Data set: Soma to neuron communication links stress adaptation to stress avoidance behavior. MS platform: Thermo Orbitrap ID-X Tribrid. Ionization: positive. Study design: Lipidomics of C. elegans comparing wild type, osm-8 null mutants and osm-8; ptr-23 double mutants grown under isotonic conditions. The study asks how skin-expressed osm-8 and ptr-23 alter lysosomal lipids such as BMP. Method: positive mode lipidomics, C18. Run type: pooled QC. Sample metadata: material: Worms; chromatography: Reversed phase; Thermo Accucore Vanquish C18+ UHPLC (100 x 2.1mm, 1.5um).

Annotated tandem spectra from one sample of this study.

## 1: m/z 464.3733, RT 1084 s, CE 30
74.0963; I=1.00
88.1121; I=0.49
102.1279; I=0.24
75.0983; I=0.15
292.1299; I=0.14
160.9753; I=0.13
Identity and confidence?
The ion is C28H50NO4+. Confidence 0.98.
Peaks:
102.1279 C6H16N+
88.1121 C5H14N+
74.0963 C4H12N+

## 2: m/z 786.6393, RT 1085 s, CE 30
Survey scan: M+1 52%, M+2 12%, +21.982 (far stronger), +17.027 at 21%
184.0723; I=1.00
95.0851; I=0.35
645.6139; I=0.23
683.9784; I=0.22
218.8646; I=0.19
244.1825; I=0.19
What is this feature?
The ion is best explained as C45H89NO7P+.
Peaks:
184.0723 C5H15NO4P+
95.0851 C7H11+

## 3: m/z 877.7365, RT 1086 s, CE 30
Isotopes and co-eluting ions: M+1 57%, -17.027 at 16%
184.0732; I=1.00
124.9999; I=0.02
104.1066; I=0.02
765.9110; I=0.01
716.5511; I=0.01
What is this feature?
The ion is C49H102N2O8P+. Confidence 0.97.
Peaks:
184.0732 C5H15NO4P+

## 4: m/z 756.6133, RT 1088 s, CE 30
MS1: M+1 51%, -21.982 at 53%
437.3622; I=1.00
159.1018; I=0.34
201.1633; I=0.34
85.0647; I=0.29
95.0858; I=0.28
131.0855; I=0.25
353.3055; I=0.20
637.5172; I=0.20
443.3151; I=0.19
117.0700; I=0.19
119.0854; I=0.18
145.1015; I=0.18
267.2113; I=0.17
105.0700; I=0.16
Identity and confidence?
Tentative composition C47H82NO6+.
Peaks:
637.5172 C42H69O4+
443.3151 C28H43O4+
437.3622 C27H49O4+
353.3055 C22H41O3+
201.1633 C15H21+
159.1018 C8H15O3+
145.1015 C11H13+
131.0855 C10H11+
119.0854 C9H11+
117.0700 C9H9+
105.0700 C8H9+
95.0858 C7H11+
85.0647 C5H9O+

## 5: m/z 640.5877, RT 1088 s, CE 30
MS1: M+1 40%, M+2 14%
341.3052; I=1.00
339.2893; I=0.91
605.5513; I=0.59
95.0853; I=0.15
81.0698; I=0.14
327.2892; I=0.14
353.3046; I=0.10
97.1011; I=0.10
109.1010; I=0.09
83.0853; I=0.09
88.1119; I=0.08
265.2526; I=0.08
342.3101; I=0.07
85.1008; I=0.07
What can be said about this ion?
DG 18:0_18:1, C39H74O5, [M+NH4]+; diacylglycerol by its class-specific fragments.
Peaks:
353.3046 C22H41O3+
341.3052 C21H41O3+
339.2893 C21H39O3+
327.2892 C20H39O3+
265.2526 C18H33O+
109.1010 C8H13+
97.1011 C7H13+
95.0853 C7H11+
88.1119 C5H14N+
85.1008 C6H13+
83.0853 C6H11+
81.0698 C6H9+

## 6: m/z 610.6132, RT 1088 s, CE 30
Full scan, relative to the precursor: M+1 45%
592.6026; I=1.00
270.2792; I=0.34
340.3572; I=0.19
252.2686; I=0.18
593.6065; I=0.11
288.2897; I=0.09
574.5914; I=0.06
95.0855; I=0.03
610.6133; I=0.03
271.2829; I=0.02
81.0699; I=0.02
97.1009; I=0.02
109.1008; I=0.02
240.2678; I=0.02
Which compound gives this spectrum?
Likely formula C39H79NO3 ([M+H]+, ion C39H80NO3+). Likely class: Sphingolipids. Confidence 0.99.
Peaks:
610.6133 C39H80NO3+ (precursor)
592.6026 C39H78NO2+
574.5914 C39H76NO+
340.3572 C22H46NO+
288.2897 C17H38NO2+
270.2792 C17H36NO+
252.2686 C17H34N+

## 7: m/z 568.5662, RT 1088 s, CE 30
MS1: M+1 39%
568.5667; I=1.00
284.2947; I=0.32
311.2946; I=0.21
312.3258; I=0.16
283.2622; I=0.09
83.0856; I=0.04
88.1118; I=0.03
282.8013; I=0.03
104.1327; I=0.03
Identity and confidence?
The ion is C36H74NO3+. Likely class: Fatty Acyls. Confidence 0.99.
Peaks:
568.5667 C36H74NO3+ (precursor)
312.3258 C20H42NO+
311.2946 C20H39O2+
284.2947 C18H38NO+
283.2622 C18H35O2+
83.0856 C6H11+

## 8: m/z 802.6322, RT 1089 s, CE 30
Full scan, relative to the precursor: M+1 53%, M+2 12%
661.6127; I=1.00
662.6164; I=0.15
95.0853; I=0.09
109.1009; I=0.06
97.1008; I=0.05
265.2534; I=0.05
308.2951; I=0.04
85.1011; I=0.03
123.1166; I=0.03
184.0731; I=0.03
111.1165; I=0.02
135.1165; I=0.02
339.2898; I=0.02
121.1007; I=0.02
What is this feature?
Fragments are those of a phosphatidylethanolamine. Mass fits PE 40:1, C45H88NO8P, as [M+H]+.
Peaks:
661.6127 C43H81O4+
109.1009 C8H13+
97.1008 C7H13+
95.0853 C7H11+

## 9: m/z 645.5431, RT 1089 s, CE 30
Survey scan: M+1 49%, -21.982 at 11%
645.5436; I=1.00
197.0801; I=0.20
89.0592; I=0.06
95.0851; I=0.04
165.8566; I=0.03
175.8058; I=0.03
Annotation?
Tentative composition C39H74NaO5+.
Peaks:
645.5436 C39H74NaO5+ (precursor)
197.0801 C10H13O4+
95.0851 C7H11+

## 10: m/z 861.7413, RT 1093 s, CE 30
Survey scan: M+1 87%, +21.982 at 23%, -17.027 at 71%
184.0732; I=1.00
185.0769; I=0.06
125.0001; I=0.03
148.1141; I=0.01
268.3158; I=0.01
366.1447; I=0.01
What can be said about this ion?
[M+H]+ of SM 44:0;O3, C49H101N2O7P. Confidence 0.99.
Peaks:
184.0732 C5H15NO4P+

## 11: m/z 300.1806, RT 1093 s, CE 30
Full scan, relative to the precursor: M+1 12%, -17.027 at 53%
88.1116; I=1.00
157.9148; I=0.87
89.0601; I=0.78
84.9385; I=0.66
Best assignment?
The ion is C15H26NO5+. Confidence 0.95.
Peaks:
89.0601 C4H9O2+
88.1116 C5H14N+

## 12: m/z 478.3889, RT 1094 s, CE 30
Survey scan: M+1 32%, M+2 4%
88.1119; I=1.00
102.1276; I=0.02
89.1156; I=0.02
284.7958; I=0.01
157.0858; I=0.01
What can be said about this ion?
The ion is C29H52NO4+. Likely class: Steroids and steroid derivatives. Confidence 0.91.
Peaks:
88.1119 C5H14N+

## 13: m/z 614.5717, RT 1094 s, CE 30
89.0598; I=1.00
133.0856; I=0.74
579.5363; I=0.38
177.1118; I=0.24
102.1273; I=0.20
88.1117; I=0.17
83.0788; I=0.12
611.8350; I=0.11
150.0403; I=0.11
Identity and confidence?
The ion is C37H76NO5+. Likely class: Glycerolipids. Confidence 0.98.
Peaks:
150.0403 C4H8NO5+

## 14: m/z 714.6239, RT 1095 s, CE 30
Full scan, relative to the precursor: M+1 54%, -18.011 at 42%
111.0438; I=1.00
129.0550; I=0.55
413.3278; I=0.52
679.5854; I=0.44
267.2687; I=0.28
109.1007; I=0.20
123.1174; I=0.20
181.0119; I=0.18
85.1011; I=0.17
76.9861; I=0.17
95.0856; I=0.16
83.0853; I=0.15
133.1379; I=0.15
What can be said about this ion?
Likely formula C42H80O7 ([M+NH4]+, ion C42H84NO7+). Confidence 0.95.
Chance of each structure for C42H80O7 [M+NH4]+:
CCCCCCCCCCCCCCCCCC(=O)OC(CO)C1OCC(O)C1OC(=O)CCCCCCCCCCCCCCCCC 0.14
CC(C)CCCCCCCCCCCCCCC(=O)OCC(OC(=O)CCCCCCCCCCCCCCC(C)C)C1OCC(O)C1O 0.08
CCCCCCCCCCCCCCCCCC(=O)OCC(OC(=O)CCCCCCCCCCCCCCCCC)C1OCC(O)C1O 0.08
CCCCCCCCCCCCCCCCCC(=O)OCC1OCC(O)C(OC(=O)CCCCCCCCCCCCCCCCC)C1O 0.06
CCCCCCCCCCCCCCCCCC(=O)OC1CC(CO)OC1(CO)OC(=O)CCCCCCCCCCCCCCCCC 0.05
not listed 0.59
Peaks:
679.5854 C42H79O6+
267.2687 C18H35O+
129.0550 C6H9O3+
123.1174 C9H15+
111.0438 C6H7O2+
109.1007 C8H13+
95.0856 C7H11+
85.1011 C6H13+
83.0853 C6H11+
76.9861 CHO4+

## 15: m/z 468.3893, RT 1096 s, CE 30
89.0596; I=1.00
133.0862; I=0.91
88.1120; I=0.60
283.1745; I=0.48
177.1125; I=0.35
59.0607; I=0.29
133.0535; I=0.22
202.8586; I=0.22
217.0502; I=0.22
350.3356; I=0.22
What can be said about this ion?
The ion is C24H54NO7+. Likely class: Organooxygen compounds. Confidence 0.98.
Peaks:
283.1745 C12H27O7+

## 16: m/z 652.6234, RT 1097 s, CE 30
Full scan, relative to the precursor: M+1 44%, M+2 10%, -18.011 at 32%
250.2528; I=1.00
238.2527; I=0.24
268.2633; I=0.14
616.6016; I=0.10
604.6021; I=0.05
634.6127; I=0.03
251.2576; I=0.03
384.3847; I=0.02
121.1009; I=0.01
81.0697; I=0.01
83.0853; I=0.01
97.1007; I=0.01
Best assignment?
Likely formula C41H81NO4 ([M+H]+, ion C41H82NO4+). Likely class: Sphingolipids. Confidence 0.99.
Peaks:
616.6016 C41H78NO2+
604.6021 C40H78NO2+
268.2633 C17H34NO+
250.2528 C17H32N+
238.2527 C16H32N+

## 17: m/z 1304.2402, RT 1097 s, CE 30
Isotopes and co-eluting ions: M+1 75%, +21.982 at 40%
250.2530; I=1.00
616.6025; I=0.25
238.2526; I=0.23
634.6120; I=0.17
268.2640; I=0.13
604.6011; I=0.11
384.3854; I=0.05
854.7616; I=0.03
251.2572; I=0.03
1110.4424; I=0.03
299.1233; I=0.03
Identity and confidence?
The ion is C82H163N2O8+. Confidence 0.95.
Peaks:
268.2640 C17H34NO+
250.2530 C17H32N+
238.2526 C16H32N+

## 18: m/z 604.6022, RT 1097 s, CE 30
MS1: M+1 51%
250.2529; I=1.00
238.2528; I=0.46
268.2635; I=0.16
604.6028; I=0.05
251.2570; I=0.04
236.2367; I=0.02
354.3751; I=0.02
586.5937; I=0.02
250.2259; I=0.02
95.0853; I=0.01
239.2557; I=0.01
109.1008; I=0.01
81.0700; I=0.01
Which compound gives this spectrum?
The ion is C40H78NO2+. Confidence 1.00.
Peaks:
604.6028 C40H78NO2+ (precursor)
268.2635 C17H34NO+
250.2529 C17H32N+
238.2528 C16H32N+

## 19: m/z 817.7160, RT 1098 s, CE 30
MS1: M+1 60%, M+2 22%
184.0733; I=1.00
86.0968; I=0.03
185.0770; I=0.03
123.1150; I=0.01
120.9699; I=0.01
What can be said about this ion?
Fragments are those of a sphingomyelin. Mass fits SM 42:0;O2, C47H97N2O6P, as [M+H]+. Sum composition; the individual chains are not resolved.
Peaks:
184.0733 C5H15NO4P+

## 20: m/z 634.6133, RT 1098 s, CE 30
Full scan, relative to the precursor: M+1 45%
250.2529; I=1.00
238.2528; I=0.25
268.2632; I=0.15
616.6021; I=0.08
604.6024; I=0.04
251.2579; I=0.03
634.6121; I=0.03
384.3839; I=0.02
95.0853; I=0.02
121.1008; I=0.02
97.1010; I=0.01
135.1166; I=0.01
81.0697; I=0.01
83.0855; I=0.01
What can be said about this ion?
The ion is C41H80NO3+. Likely class: Sphingolipids. Confidence 1.00.
Peaks:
634.6121 C41H80NO3+ (precursor)
616.6021 C41H78NO2+
268.2632 C17H34NO+
250.2529 C17H32N+
238.2528 C16H32N+
